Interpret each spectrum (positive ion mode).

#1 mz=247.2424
95.0855 = 1.6 <C7H11+>
97.1011 = 1.2 <C7H13+>
107.0855 = 2.5 <C8H11+>
109.1010 = 2.1 <C8H13+>
116.9083 = 0.7
119.9153 = 0.9
121.1014 = 6.1 <C9H13+>
123.1164 = 2.3 <C9H15+>
126.8614 = 1.0
135.1171 = 6.2 <C10H15+>
137.1326 = 2.7 <C10H17+>
149.0963 = 0.9
149.1327 = 6.9 <C11H17+ (C7H14 lost)>
151.1480 = 2.5 <C11H19+ (C7H12 lost)>
163.1484 = 11.5 <C12H19+ (C6H12 lost)>
177.0904 = 0.9
177.1641 = 8.8 <C13H21+ (C5H10 lost)>
191.1798 = 8.1 <C14H23+ (C4H8 lost)>
205.1947 = 2.4 <C15H25+ (C3H6 lost)>
206.9738 = 1.4
239.9353 = 0.9
247.2424 = 100.0 <precursor>
Result: Ion formula C18H31+; adduct and structure open. (p = 1.00). Eluted at 23.4 min.

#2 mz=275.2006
95.0854 = 2.6 <C7H11+>
111.1169 = 11.3 <C8H15+>
128.9535 = 7.8
135.0807 = 5.4 <C9H11O+>
135.1166 = 2.3 <C10H15+>
149.0600 = 40.1 <C9H9O2+>
149.0969 = 1.8 <C10H13O+>
150.0470 = 0.9
151.0754 = 1.0
153.1278 = 3.0 <C10H17O+>
155.2014 = 1.0
163.1121 = 2.7 <C11H15O+>
173.0968 = 2.4 <C12H13O+>
175.1121 = 2.2 <C12H15O+>
177.0913 = 4.4 <C11H13O2+ (C7H14 lost)>
187.1115 = 3.1 <C13H15O+ (C5H12O lost)>
189.1275 = 3.1 <C13H17O+ (C5H10O lost)>
191.1071 = 12.1 <C12H15O2+ (C6H12 lost)>
191.1801 = 2.1 <C14H23+ (C4H4O2 lost)>
201.1277 = 6.6 <C14H17O+ (C4H10O lost)>
205.1225 = 5.7 <C13H17O2+ (C5H10 lost)>
215.1424 = 2.4 <C15H19O+ (C3H8O lost)>
217.1584 = 3.4 <C15H21O+ (C3H6O lost)>
219.1392 = 4.2 <C14H19O2+ (C4H8 lost)>
257.1903 = 9.7 <C18H25O+ (H2O lost)>
275.2005 = 100.0 <precursor>
Result: Ion formula C18H27O2+; adduct and structure open. (p = 0.99). Eluted at 19.0 min.

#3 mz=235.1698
95.0854 = 2.3 <C7H11+>
119.0493 = 0.6 <C8H7O+>
123.0443 = 0.6 <C7H7O2+>
128.9538 = 0.7
133.0649 = 1.0 <C9H9O+>
135.0807 = 2.3 <C9H11O+>
137.0600 = 1.4 <C8H9O2+ (C7H14 lost)>
147.0808 = 3.4 <C10H11O+ (C5H12O lost)>
149.0964 = 1.7 <C10H13O+ (C5H10O lost)>
151.0756 = 14.0 <C9H11O2+ (C6H12 lost)>
161.0965 = 2.0 <C11H13O+ (C4H10O lost)>
165.0914 = 19.7 <C10H13O2+ (C5H10 lost)>
175.1120 = 2.3 <C12H15O+ (C3H8O lost)>
177.1278 = 1.2 <C12H17O+ (C3H6O lost)>
179.1071 = 5.9 <C11H15O2+ (C4H8 lost)>
189.1279 = 1.0 <C13H17O+ (C2H6O lost)>
193.1226 = 1.3 <C12H17O2+ (C3H6 lost)>
217.1592 = 7.5 <C15H21O+ (H2O lost)>
235.1698 = 100.0 <precursor>
Result: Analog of Cashmeran (CC1C(C)(C)C2=C(C(=O)CCC2)C1(C)C); mass difference +27.9949, +CO. That gives C15H22O2 ([M+H]+). The scaffold is a hypothesis. Eluted at 14.5 min.

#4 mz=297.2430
95.0856 = 4.7 <C7H11+>
98.0965 = 3.3
99.0916 = 53.9
105.0338 = 4.5 <C7H5O+>
107.0857 = 2.3
109.1012 = 20.8 <C8H13+>
111.1171 = 2.8
121.1014 = 3.5
123.1170 = 16.8 <C9H15+>
135.1171 = 2.2
137.0960 = 4.9 <C9H13O+>
137.1327 = 3.9
139.1121 = 6.7 <C9H15O+>
140.1436 = 56.1
149.1328 = 15.1 <C11H17+>
151.1485 = 5.4 <C11H19+>
155.1074 = 5.1 <C9H15O2+>
155.1546 = 12.7
158.1540 = 2.6
165.1637 = 2.7
169.1342 = 2.5
175.0758 = 13.6
183.1497 = 3.1
203.1802 = 7.0 <C15H23+ (C3H10O3 lost)>
221.1908 = 4.5 <C15H25O+ (C3H8O2 lost)>
224.2013 = 5.3
233.2269 = 15.7 <C17H29+ (CH2O2 + H2O lost)>
243.2111 = 7.3 <C18H27+ (3 H2O lost)>
251.2376 = 3.5
261.2218 = 17.2 <C18H29O+ (2 H2O lost)>
279.2322 = 100.0 <C18H31O2+ (H2O lost)>
297.2418 = 11.8 <precursor>
Result: Ion formula C18H33O3+; adduct and structure open. (p = 0.99). Eluted at 10.1 min.

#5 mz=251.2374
95.0854 = 3.2 <C7H11+>
97.0646 = 2.7 <C6H9O+>
97.1011 = 2.3 <C7H13+>
107.0854 = 2.8 <C8H11+>
109.1011 = 6.6 <C8H13+>
111.0805 = 1.2 <C7H11O+>
111.1169 = 3.7 <C8H15+>
121.1013 = 2.9 <C9H13+>
123.1168 = 7.1 <C9H15+>
125.0963 = 4.3 <C8H13O+>
130.9424 = 0.7
135.1178 = 1.8 <C10H15+>
137.1327 = 5.0 <C10H17+>
139.1118 = 2.5 <C9H15O+>
144.9270 = 1.4
149.1326 = 4.3 <C11H17+>
151.1481 = 1.5 <C11H19+>
153.1275 = 2.0 <C10H17O+ (C7H14 lost)>
163.1483 = 2.8 <C12H19+ (C5H12O lost)>
165.1647 = 1.3 <C12H21+ (C5H10O lost)>
167.1431 = 6.2 <C11H19O+ (C6H12 lost)>
177.1634 = 1.4 <C13H21+ (C4H10O lost)>
178.2211 = 0.8
181.1575 = 1.0
191.1807 = 0.9
193.1945 = 1.3 <C14H25+ (C3H6O lost)>
207.2117 = 1.7 <C15H27+ (C2H4O lost)>
215.9614 = 0.8
223.9781 = 2.1
227.7464 = 0.8
233.0798 = 11.2
233.1189 = 1.2
233.1912 = 1.2
233.2267 = 13.8 <C17H29+ (H2O lost)>
241.9879 = 10.8
251.2369 = 100.0 <precursor>
Result: Ion formula C17H31O+; adduct and structure open. (p = 0.99). Eluted at 20.9 min.

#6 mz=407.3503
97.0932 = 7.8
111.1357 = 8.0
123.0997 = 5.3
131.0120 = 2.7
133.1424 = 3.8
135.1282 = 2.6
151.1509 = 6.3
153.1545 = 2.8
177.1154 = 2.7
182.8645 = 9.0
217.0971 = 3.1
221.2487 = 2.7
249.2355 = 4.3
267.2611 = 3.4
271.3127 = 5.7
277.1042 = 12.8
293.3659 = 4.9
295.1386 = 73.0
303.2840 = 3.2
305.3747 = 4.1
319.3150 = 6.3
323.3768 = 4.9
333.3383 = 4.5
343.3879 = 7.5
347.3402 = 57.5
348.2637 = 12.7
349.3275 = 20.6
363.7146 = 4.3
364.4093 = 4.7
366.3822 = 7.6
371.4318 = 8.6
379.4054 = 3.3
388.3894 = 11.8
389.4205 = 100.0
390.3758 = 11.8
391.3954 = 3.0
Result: Unassigned. Eluted at 32.3 min.

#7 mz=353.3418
95.0854 = 41.9 <C7H11+>
97.1010 = 49.7 <C7H13+>
99.0805 = 2.1
107.0856 = 5.0 <C8H11+>
109.1012 = 100.0 <C8H13+>
111.1168 = 53.9 <C8H15+>
121.1011 = 9.6 <C9H13+>
123.1170 = 79.3 <C9H15+>
125.0962 = 3.4
125.1326 = 17.3 <C9H17+>
127.1118 = 18.1 <C8H15O+>
135.1171 = 10.9 <C10H15+>
137.1327 = 53.1 <C10H17+>
139.1485 = 4.4 <C10H19+>
141.1277 = 2.5
149.1327 = 31.5 <C11H17+>
151.1483 = 66.8 <C11H19+>
163.1483 = 11.4 <C12H19+>
165.1640 = 19.9 <C12H21+>
167.1433 = 4.7 <C11H19O+>
177.1641 = 13.4 <C13H21+>
179.1798 = 11.2 <C13H23+>
191.1797 = 38.8 <C14H23+>
193.1953 = 16.1 <C14H25+>
205.1956 = 6.6
207.2111 = 6.7 <C15H27+>
209.1902 = 2.3
219.2114 = 3.9
221.2268 = 2.8
233.2266 = 8.6
247.2425 = 4.9
275.2733 = 5.4 <C20H35+ (C3H10O2 lost)>
317.3204 = 5.5 <C23H41+ (2 H2O lost)>
335.2947 = 2.4
353.3383 = 14.7 <precursor>
Result: Ion C23H45O2+, likely [M+H]+ of C23H44O2; structure open. (p = 0.93). Eluted at 23.5 min.

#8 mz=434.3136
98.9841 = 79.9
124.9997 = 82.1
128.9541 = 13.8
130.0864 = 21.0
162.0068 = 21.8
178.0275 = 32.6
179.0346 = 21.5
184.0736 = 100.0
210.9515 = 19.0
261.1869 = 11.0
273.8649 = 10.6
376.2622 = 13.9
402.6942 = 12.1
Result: Not annotated. Eluted at 25.8 min.

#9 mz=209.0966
103.0540 = 1.5 <C8H7+>
105.0335 = 4.0 <C7H5O+>
107.0858 = 0.6
109.1011 = 1.2
121.1015 = 0.6
123.1169 = 1.1
126.0554 = 0.6
131.0493 = 26.7 <C9H7O+ (C6H6 lost)>
135.1169 = 0.9
149.1327 = 1.2
153.0912 = 4.4
163.1484 = 1.2
165.1638 = 1.1
167.1069 = 2.5
181.1018 = 2.1 <C14H13+ (CO lost)>
181.1595 = 0.5
191.0859 = 3.8 <C15H11+ (H2O lost)>
191.1077 = 0.7
191.1432 = 1.6
191.1795 = 0.8
209.0966 = 100.0 <precursor>
Result: Ion C15H13O+, likely [M+H]+ of C15H12O; structure open. Class: Linear 1,3-diarylpropanoids. (p = 0.96). Eluted at 8.8 min.
Ranked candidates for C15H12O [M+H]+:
Chalcone, O=C(C=Cc1ccccc1)c1ccccc1, p=0.47
not listed, p=0.53

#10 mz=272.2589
62.0018 = 30.9
211.2419 = 3.3
254.3157 = 11.5
255.2316 = 100.0 <C16H31O2+ (NH3 lost)>
Result: Ion formula C16H34NO2+; adduct and structure open. (p = 0.97). Eluted at 17.2 min.

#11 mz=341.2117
105.0332 = 2.2
123.1163 = 2.1
128.9536 = 7.8
135.0441 = 8.3 <C8H7O2+>
135.0805 = 41.5 <C9H11O+>
139.0732 = 2.4
149.0598 = 8.2 <C9H9O2+>
149.0961 = 7.8 <C10H13O+>
151.0756 = 18.7 <C9H11O2+>
161.0960 = 3.2
163.0759 = 13.4 <C10H11O2+>
163.1120 = 22.7 <C11H15O+>
175.1111 = 4.1 <C12H15O+>
177.0915 = 8.1 <C11H13O2+>
179.1067 = 2.7
191.1430 = 10.4 <C13H19O+>
197.1153 = 7.3
201.1277 = 8.2 <C14H17O+>
219.1383 = 100.0 <C14H19O2+>
225.1452 = 2.2
234.9182 = 3.0
267.1343 = 2.1
309.2377 = 2.4
323.2018 = 3.2
341.2143 = 19.2 <precursor>
Result: Ion formula C22H29O3+; adduct and structure open. (p = 1.00). Eluted at 17.5 min.

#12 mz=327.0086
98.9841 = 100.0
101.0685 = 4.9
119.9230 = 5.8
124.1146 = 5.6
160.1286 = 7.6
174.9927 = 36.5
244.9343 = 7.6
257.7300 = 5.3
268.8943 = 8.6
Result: Ion formula C9H19Cl3O4P+; adduct and structure open. Class: Organic phosphoric acids and derivatives. (p = 0.90). Eluted at 0.6 min.
Ranked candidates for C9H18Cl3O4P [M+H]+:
Tris(1-chloro-2-propyl)phosphate, CC(CCl)OP(=O)(OC(C)CCl)OC(C)CCl, p=0.49
Tris(2-chloropropyl) phosphate, CC(Cl)COP(=O)(OCC(C)Cl)OCC(C)Cl, p=0.10
not listed, p=0.41

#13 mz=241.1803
93.0698 = 5.2 <C7H9+>
95.0853 = 7.9 <C7H11+>
97.0282 = 5.5 <C5H5O2+>
97.0645 = 2.5 <C6H9O+>
97.1010 = 3.7 <C7H13+>
107.0855 = 9.8 <C8H11+>
109.1010 = 8.6 <C8H13+>
111.0440 = 5.3 <C6H7O2+>
111.0804 = 7.2 <C7H11O+>
121.1012 = 13.2 <C9H13+>
123.0807 = 3.3 <C8H11O+>
123.1168 = 7.5 <C9H15+>
125.0601 = 2.6 <C7H9O2+>
125.0963 = 3.5 <C8H13O+>
135.1171 = 4.8 <C10H15+>
137.0965 = 1.8 <C9H13O+>
137.1328 = 5.9 <C10H17+>
139.0756 = 11.8 <C8H11O2+>
139.1118 = 2.6 <C9H15O+>
149.0599 = 5.6
149.1323 = 2.8 <C11H17+ (C3H8O3 lost)>
151.1481 = 6.0 <C11H19+ (C3H6O3 lost)>
153.0916 = 7.7 <C9H13O2+ (C5H12O lost)>
157.0857 = 2.1 <C8H13O3+ (C6H12 lost)>
163.1484 = 10.0 <C12H19+ (C2H6O3 lost)>
167.1071 = 6.4 <C10H15O2+ (C4H10O lost)>
177.1640 = 5.3 <C13H21+ (CH2O2 + H2O lost)>
179.1432 = 4.4 <C12H19O+ (C2H6O2 lost)>
181.1227 = 2.2 <C11H17O2+ (C3H8O lost)>
181.1592 = 9.3 <C12H21O+ (C2H4O2 lost)>
195.1745 = 5.8 <C13H23O+ (CH2O2 lost)>
205.1597 = 2.9 <C14H21O+ (2 H2O lost)>
205.1955 = 2.4
213.1282 = 2.4
223.1695 = 14.4 <C14H23O2+ (H2O lost)>
241.1800 = 100.0 <precursor>
Result: Ion formula C14H25O3+; adduct and structure open. (p = 1.00). Eluted at 8.7 min.

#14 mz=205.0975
121.0285 = 9.2 <C7H5O2+ (C4H8N2 lost)>
144.0811 = 3.3
146.0603 = 27.5 <C9H8NO+ (C2H5NO lost)>
147.0804 = 2.9
149.0599 = 100.0 <C9H9O2+ (C2H4N2 lost)>
159.0916 = 3.6
159.1169 = 4.4
162.1042 = 3.2
163.1119 = 12.8
177.0913 = 9.7
177.1276 = 2.4
187.1119 = 3.6
188.0709 = 56.0 <C11H10NO2+ (NH3 lost)>
Result: Ion formula C11H13N2O2+; adduct and structure open. Class: Indoles and derivatives. (p = 1.00). Eluted at 3.9 min.

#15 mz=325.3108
93.0696 = 13.7 <C7H9+>
95.0854 = 74.9 <C7H11+>
97.0643 = 9.5 <C6H9O+>
97.1011 = 61.1 <C7H13+>
99.0802 = 18.9 <C6H11O+>
107.0848 = 14.1 <C8H11+>
109.1012 = 100.0 <C8H13+>
111.0806 = 26.1 <C7H11O+>
111.1168 = 37.8 <C8H15+>
113.0961 = 10.1 <C7H13O+>
121.1012 = 45.9 <C9H13+>
123.1169 = 97.9 <C9H15+>
125.0951 = 9.4
125.1328 = 21.2 <C9H17+>
128.9537 = 10.3
129.0913 = 45.6 <C7H13O2+>
135.1169 = 28.5 <C10H15+>
137.1327 = 45.8 <C10H17+>
139.1119 = 23.7 <C9H15O+>
149.1325 = 32.9 <C11H17+>
151.1486 = 13.4 <C11H19+>
153.1284 = 9.9 <C10H17O+>
157.1223 = 25.9 <C9H17O2+>
163.1481 = 24.9 <C12H19+>
165.1643 = 14.0 <C12H21+>
171.1406 = 14.1
177.1639 = 13.3 <C13H21+>
212.1074 = 46.3
213.1102 = 31.7
223.9789 = 12.3
224.9805 = 11.2
265.9902 = 21.8
266.9885 = 17.9
282.3151 = 8.3
289.2881 = 10.9 <C21H37+ (2 H2O lost)>
307.3004 = 23.3 <C21H39O+ (H2O lost)>
Result: Ion C21H41O2+, likely [M+H]+ of C21H40O2; structure open. (p = 0.82). Eluted at 26.7 min.

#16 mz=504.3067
120.9663 = 2.8
140.1436 = 12.5
141.1470 = 5.5
145.9981 = 2.1 <C2H6NNaO3P+>
164.0086 = 2.2 <C2H8NNaO4P+>
195.0036 = 2.4 <C3H9NaO6P+>
341.3056 = 11.0 <C21H41O3+>
363.3231 = 4.0
364.3269 = 9.5
390.3372 = 6.5
391.3379 = 14.1
443.2542 = 12.5 <C21H41NaO6P+ (C2H7NO lost)>
461.2649 = 100.0 <C21H43NaO7P+ (C2H5N lost)>
504.3048 = 4.5 <precursor>
Result: Tentative: LPE 18:0 (C23H48NO7P, [M+Na]+). Class: lysophosphatidylethanolamine. Eluted at 24.3 min.

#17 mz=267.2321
95.0854 = 14.7 <C7H11+>
97.1012 = 4.0 <C7H13+>
109.0650 = 2.8
109.1013 = 11.5 <C8H13+>
111.1171 = 4.7 <C8H15+>
113.0597 = 18.0 <C6H9O2+>
121.1012 = 3.3 <C9H13+>
123.0808 = 4.7 <C8H11O+>
123.1169 = 17.3 <C9H15+>
127.0755 = 2.6
137.1327 = 35.5 <C10H17+>
141.0913 = 14.6 <C8H13O2+>
147.1173 = 3.1
151.1117 = 4.1 <C10H15O+>
151.1485 = 12.9 <C11H19+>
155.1069 = 3.3 <C9H15O2+>
161.1331 = 3.3
163.1485 = 3.4 <C12H19+>
165.1277 = 14.9 <C11H17O+>
165.1644 = 8.0 <C12H21+>
169.0863 = 2.5
169.1231 = 3.0
179.1434 = 16.8 <C12H19O+ (C5H12O lost)>
181.1597 = 2.8
183.1383 = 80.2 <C11H19O2+ (C6H12 lost)>
193.1598 = 5.6 <C13H21O+ (C4H10O lost)>
197.1542 = 6.7 <C12H21O2+ (C5H10 lost)>
207.1744 = 2.6
211.1700 = 4.7 <C13H23O2+ (C4H8 lost)>
221.2267 = 14.1 <C16H29+ (CH2O2 lost)>
224.9792 = 25.6
227.9260 = 4.9
231.2111 = 11.5 <C17H27+ (2 H2O lost)>
249.2217 = 65.7 <C17H29O+ (H2O lost)>
249.2591 = 3.1
267.2321 = 100.0 <precursor>
Result: Ion formula C17H31O2+; adduct and structure open. (p = 1.00). Eluted at 19.6 min.

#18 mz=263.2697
132.1384 = 100.0 <C7H18NO+>
164.9205 = 2.4
Result: Ion formula C14H35N2O2+; adduct and structure open. (p = 0.96). Eluted at 32.0 min.

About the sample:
Source: Homo sapiens
MS platform: LTQ Orbitrap Velos
Preparation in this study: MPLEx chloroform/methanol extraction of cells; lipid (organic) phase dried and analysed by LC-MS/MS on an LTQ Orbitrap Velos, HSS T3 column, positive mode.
Material: primary lung fibroblasts
Method: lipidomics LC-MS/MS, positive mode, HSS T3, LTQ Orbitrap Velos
Time: 36 h
Treatment: mock infection (no virus)
Title: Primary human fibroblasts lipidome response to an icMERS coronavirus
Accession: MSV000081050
